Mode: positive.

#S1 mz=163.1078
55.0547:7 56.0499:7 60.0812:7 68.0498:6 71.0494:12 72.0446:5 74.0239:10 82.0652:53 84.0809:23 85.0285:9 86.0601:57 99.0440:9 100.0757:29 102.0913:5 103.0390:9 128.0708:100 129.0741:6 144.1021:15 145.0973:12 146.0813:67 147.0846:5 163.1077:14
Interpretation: C6H15N2O3+; most likely C6H14N2O3 as [M+H]+. No structure assigned. Class: Carboxylic acids and derivatives. tR 0.2 min.
Structure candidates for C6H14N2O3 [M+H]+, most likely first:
- 5-hydroxylysine, NCC(O)CCC(N)C(=O)O 0.28
- 2,6-diamino-6-hydroxyhexanoic acid, NC(O)CCCC(N)C(=O)O 0.15
- 3-hydroxylysine, NCCCC(O)C(N)C(=O)O 0.04
- 2,5-diamino-2-hydroxyhexanoic acid, CC(N)CCC(N)(O)C(=O)O 0.03
- none of these 0.50

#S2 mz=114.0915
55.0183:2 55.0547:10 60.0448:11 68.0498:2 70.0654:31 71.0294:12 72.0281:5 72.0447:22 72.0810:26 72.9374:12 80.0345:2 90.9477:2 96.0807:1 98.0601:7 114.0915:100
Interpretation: Composition C6H12NO+; not identified further. May be an in-source fragment. tR 0.3 min.

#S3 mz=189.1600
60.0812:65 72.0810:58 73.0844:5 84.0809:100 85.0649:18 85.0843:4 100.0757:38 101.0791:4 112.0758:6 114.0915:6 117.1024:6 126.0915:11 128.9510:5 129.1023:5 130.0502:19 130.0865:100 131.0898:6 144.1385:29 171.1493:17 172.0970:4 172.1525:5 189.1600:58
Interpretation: Composition C9H21N2O2+; not identified further. tR 0.3 min.

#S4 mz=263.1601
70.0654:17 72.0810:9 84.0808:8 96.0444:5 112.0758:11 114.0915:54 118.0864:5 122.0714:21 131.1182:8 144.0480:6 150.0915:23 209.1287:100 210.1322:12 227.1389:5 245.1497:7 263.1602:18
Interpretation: C11H23N2O5+; most likely C11H22N2O5 as [M+H]+. No structure assigned. tR 0.3 min.
Structure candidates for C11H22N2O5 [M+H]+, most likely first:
- CC(=O)NCCCCNCC(=O)C(O)C(O)CO (in silico) 0.10
- none of these 0.90

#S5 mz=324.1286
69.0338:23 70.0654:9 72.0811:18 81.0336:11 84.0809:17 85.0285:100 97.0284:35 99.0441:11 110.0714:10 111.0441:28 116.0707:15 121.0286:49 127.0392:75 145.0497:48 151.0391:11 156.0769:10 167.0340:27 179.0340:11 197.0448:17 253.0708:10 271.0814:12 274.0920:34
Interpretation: Composition C12H22NO9+; not identified further. tR 0.3 min.

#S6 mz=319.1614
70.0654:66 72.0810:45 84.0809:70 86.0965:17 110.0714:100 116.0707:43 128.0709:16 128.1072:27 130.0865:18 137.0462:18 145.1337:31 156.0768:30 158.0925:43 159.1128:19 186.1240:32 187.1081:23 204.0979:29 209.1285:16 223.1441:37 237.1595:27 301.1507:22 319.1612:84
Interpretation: C12H23N4O6+; most likely C12H22N4O6 as [M+H]+. No structure assigned. tR 0.3 min.

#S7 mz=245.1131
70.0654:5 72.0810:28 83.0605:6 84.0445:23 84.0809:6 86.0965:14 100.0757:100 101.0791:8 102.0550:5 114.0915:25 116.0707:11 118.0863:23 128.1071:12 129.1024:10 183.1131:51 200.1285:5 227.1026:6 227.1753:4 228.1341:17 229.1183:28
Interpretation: C10H17N2O5+; most likely C10H16N2O5 as [M+H]+. No structure assigned. tR 0.4 min.
Structure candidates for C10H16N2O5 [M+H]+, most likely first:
- Glu-Pro, NC(CCC(=O)O)C(=O)N1CCCC1C(=O)O 0.10
- none of these 0.90

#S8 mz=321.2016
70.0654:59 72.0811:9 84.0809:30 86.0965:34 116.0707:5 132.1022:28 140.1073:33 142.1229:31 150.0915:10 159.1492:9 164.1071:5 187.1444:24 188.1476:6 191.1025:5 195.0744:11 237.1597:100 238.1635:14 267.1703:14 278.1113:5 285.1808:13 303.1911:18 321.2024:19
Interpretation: C14H29N2O6+; most likely C14H28N2O6 as [M+H]+. No structure assigned. tR 0.4 min.
Structure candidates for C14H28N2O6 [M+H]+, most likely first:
- CCC(=O)NCCCCCNCC(=O)C(O)C(O)C(O)CO (in silico) 0.07
- CNC(CCCCN=CC(O)C(O)C(O)C(O)CO)C(C)=O 0.06
- none of these 0.87

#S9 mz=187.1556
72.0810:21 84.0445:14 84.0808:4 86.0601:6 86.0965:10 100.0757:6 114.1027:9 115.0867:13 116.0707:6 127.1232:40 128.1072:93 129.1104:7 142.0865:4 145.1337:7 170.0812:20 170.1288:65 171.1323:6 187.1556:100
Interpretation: C8H19N4O+; most likely C8H18N4O as [M+H]+. No structure assigned. tR 0.4 min.
Structure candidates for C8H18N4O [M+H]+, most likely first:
- C3:0 Agmatine, CCC(=O)NCCCCNC(=N)N 0.37
- CC(=O)CNCCCCNC(=N)N 0.12
- CCC(=O)NC(=N)NCCCCN (in silico) 0.04
- none of these 0.47

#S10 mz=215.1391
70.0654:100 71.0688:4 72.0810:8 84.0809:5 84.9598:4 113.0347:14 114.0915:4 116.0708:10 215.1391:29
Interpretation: C10H19N2O3+; most likely C10H18N2O3 as [M+H]+. No structure assigned. Class: Carboxylic acids and derivatives. tR 0.4 min.

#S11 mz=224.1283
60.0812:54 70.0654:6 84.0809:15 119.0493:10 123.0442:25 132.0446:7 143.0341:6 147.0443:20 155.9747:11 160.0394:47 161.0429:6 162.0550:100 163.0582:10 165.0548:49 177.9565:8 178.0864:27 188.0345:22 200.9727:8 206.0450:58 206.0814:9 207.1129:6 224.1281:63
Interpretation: Composition C12H18NO3+; not identified further. Class: Carboxylic acids and derivatives. tR 0.4 min.

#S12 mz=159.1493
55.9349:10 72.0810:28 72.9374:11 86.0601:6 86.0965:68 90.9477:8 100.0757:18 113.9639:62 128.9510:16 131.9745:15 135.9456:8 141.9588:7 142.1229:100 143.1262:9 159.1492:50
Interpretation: C8H19N2O+; most likely C8H18N2O as [M+H]+. No structure assigned. Class: Carboxylic acids and derivatives. tR 0.4 min.
Structure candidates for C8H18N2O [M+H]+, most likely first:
- C3:0 Cadaverine, CCC(=O)NCCCCCN 0.30
- none of these 0.70

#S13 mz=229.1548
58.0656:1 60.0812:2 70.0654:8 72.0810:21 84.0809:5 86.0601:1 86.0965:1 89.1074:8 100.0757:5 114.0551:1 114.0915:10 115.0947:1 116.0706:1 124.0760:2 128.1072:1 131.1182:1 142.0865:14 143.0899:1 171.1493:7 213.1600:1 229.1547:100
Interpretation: Composition C11H21N2O3+; not identified further. tR 0.5 min.
Structure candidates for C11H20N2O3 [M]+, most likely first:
- Tmap, CC(C(=O)N1CCCC1C(=O)[O-])[N+](C)(C)C 0.24
- none of these 0.76

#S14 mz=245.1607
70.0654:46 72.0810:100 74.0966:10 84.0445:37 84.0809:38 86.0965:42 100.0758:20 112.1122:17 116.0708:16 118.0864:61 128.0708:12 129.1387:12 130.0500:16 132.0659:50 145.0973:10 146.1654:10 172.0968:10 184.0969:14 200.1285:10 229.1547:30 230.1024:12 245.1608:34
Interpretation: C10H21N4O3+; most likely C10H20N4O3 as [M+H]+. No structure assigned. Class: Carboxylic acids and derivatives. tR 0.5 min.

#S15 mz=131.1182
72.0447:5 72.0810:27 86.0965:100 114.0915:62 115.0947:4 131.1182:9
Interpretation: Composition C6H15N2O+; not identified further. Class: Carboximidic acids and derivatives. May be an in-source fragment. tR 0.5 min.

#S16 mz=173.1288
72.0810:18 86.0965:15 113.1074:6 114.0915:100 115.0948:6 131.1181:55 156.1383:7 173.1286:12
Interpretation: Composition C8H17N2O2+; not identified further. Class: Carboxylic acids and derivatives. May be an in-source fragment. tR 0.5 min.

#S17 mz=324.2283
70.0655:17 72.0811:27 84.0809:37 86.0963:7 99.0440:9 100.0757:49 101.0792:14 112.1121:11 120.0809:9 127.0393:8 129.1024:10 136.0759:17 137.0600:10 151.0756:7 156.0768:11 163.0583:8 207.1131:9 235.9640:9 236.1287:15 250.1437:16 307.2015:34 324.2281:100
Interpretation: Best formula C17H29N3O3 as [M+H]+; not identified further. tR 0.5 min.

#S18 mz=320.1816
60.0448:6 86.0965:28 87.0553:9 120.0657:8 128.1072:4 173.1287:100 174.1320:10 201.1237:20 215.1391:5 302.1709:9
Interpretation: C13H26N3O6+; most likely C13H25N3O6 as [M+H]+. No structure assigned. Class: Polypeptides. tR 0.6 min.
Structure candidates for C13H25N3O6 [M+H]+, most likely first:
- Ser-Ile-Thr, CCC(C)C(NC(=O)C(N)CO)C(=O)NC(C(=O)O)C(C)O 0.43
- Ser-Leu-Thr, CC(C)CC(NC(=O)C(N)CO)C(=O)NC(C(=O)O)C(C)O 0.07
- none of these 0.50

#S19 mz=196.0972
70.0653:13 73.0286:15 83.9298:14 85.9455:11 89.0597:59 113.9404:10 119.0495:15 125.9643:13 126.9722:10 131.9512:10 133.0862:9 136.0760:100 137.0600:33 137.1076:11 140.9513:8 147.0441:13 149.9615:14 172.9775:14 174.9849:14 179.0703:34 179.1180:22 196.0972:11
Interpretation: Composition C10H14NO3+; not identified further. tR 0.7 min.
Structure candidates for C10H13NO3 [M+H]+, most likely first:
- Tyrosine methyl ester, COC(=O)C(N)Cc1ccc(O)cc1 0.26
- none of these 0.74

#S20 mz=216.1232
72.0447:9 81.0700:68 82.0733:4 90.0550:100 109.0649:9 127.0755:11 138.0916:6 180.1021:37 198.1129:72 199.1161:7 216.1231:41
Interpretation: C10H18NO4+; most likely C10H17NO4 as [M+H]+. No structure assigned. tR 0.7 min.

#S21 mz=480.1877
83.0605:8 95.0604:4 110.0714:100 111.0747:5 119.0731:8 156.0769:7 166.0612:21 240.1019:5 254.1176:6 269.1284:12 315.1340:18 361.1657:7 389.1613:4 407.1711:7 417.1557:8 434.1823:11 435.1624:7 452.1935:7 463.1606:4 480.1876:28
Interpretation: C24H26N5O6+; most likely C24H25N5O6 as [M+H]+. No structure assigned. Class: Carboxylic acids and derivatives. tR 0.8 min.
Structure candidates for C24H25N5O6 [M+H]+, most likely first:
- NC1Cc2ccc(O)c(c2)Oc2ccc(cc2)CC(C(=O)O)NC(=O)C(Cc2cnc[nH]2)NC1=O (in silico) 0.12
- none of these 0.88

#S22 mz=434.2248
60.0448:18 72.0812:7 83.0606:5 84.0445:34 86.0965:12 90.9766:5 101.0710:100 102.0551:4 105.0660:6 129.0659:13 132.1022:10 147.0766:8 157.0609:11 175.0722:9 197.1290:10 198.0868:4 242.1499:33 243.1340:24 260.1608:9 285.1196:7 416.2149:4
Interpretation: C17H32N5O8+; most likely C17H31N5O8 as [M+H]+. No structure assigned. Class: Polypeptides. tR 0.8 min.

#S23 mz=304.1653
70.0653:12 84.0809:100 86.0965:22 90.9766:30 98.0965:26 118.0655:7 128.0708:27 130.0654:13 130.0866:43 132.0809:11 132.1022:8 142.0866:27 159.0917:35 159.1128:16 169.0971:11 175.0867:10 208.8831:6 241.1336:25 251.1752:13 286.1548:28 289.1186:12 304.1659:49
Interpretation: C16H22N3O3+; most likely C16H21N3O3 as [M+H]+. No structure assigned. tR 0.8 min.

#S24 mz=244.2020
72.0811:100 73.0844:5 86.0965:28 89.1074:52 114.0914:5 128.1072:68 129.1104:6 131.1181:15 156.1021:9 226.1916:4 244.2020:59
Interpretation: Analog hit: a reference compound | NCCCCNC(=O)C(N)CO | [M+H]+ | delta +68.0626 | +C5H8. That gives C12H25N3O2 ([M+H]+). The scaffold is a hypothesis. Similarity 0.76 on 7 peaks. tR 0.9 min.

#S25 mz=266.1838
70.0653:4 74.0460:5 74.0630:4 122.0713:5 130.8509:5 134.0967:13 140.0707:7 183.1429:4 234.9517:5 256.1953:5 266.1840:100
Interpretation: C12H25N3NaO2+; most likely C12H25N3O2 as [M+Na]+. No structure assigned. Class: Carboxylic acids and derivatives. Another ion of the same compound would help confirm this. tR 0.9 min.

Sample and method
Organism or sample type: Homo sapiens
Instrument: Q Exactive
Preparation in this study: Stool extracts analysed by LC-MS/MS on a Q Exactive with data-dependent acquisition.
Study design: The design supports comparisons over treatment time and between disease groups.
Sample metadata: material: feces; clinical group: Crohn's disease; time: week 2
Project: Untargeted Metabolomics Samples UCSD
Repository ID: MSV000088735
